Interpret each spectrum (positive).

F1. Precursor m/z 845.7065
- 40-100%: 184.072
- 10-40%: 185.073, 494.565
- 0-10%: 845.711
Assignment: Ion formula C48H98N2O7P+; adduct and structure open. Retention time: 528 s.
Peak formulas, by exact mass: m/z 845.711 C48H98N2O7P+ (precursor); m/z 494.565 C34H72N+; m/z 184.072 C5H15NO4P+

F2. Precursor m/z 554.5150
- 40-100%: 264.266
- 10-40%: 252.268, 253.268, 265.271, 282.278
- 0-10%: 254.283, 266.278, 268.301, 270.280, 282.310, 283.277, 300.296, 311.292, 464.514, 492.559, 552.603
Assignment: Ion C34H68NO4+, likely [M+H]+ of C34H67NO4; structure open. Retention time: 658 s.
Peak formulas, by exact mass: m/z 464.514 C32H66N+ (C2H2O4 lost); m/z 311.292 C20H39O2+; m/z 282.278 C18H36NO+; m/z 270.280 C17H36NO+; m/z 268.301 C18H38N+; m/z 264.266 C18H34N+; m/z 254.283 C17H36N+; m/z 252.268 C17H34N+

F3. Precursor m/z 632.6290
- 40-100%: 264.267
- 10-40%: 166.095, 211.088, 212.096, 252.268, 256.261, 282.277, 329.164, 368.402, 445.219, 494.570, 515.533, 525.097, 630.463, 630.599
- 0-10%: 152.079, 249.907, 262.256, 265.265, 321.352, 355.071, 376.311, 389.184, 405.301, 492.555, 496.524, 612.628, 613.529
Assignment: Fragments are those of a ceramide. Mass fits Cer 18:1;O2/24:0, C42H83NO3, as [M+H-H2O]+. Retention time: 783 s.
Peak formulas, by exact mass: m/z 321.352 C23H45+; m/z 282.277 C18H36NO+; m/z 264.267 C18H34N+; m/z 256.261 C16H34NO+; m/z 252.268 C17H34N+

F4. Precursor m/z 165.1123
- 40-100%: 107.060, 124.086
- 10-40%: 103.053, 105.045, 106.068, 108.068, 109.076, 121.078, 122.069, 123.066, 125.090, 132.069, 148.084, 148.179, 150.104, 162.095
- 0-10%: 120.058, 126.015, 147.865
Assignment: Ion formula C8H13N4+; adduct and structure open. Retention time: 795 s.
Peak formulas, by exact mass: m/z 124.086 C6H10N3+ (C2H3N lost); m/z 123.066 C5H7N4+ (C3H6 lost); m/z 109.076 C6H9N2+ (C2H4N2 lost); m/z 108.068 C6H8N2+•; m/z 107.060 C6H7N2+ (C2H6N2 lost); m/z 105.045 C6H5N2+ (C2H8N2 lost)

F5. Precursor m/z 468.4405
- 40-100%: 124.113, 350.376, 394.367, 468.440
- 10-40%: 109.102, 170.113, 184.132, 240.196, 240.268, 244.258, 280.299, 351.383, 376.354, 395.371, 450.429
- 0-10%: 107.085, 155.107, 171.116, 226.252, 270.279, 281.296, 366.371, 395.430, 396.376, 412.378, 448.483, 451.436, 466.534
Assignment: Best ion formula, uncertain: C29H58NO3+. Retention time: 611 s.
Peak formulas, by exact mass: m/z 468.440 C29H58NO3+ (precursor); m/z 450.429 C29H56NO2+ (H2O lost); m/z 412.378 C25H50NO3+ (C4H8 lost); m/z 394.367 C25H48NO2+ (C4H10O lost); m/z 366.371 C24H48NO+ (C5H10O2 lost); m/z 350.376 C24H48N+ (C5H10O3 lost); m/z 280.299 C19H38N+ (C10H20O3 lost); m/z 270.279 C17H36NO+ (C12H22O2 lost); m/z 240.268 C16H34N+; m/z 240.196 C14H26NO2+; m/z 226.252 C15H32N+; m/z 184.132 C10H18NO2+; m/z 171.116 C13H15+; m/z 155.107 C9H15O2+; m/z 124.113 C8H14N+; m/z 107.085 C8H11+

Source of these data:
Species: Homo sapiens
Mass spectrometer: maXis
Dose: pH 7.5
Material: cystic fibrosis sputum
Treatment: culture in medium at set pH
Clinical group: cystic fibrosis
Study: WinCF pH Experiment Dec 2015
MassIVE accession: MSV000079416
